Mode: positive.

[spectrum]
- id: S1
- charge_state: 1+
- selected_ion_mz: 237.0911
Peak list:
57.0705 4
93.0704 3
95.0859 4
107.0856 3
109.1013 4
111.0442 5 C6H7O2+
121.1013 5
137.0960 3
153.0545 5
161.1323 3
177.1643 3
179.1426 3
191.1071 3
209.0596 66 C14H9O2+ (loss of C2H4)
209.1166 15
219.0810 6 C16H11O+ (loss of H2O)
221.0600 3 C15H9O2+ (loss of CH4)
237.0909 100 C16H13O2+ precursor
Interpretation: Ion formula C16H13O2+; adduct and structure open. (p = 0.91). It comes off at 514 s.

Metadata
Source given for the study: environmental samples
Acquired on: Q Exactive
Setting: shipboard incubation experiment
Material: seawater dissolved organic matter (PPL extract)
Method: LC-MS/MS positive mode, Q Exactive
Title: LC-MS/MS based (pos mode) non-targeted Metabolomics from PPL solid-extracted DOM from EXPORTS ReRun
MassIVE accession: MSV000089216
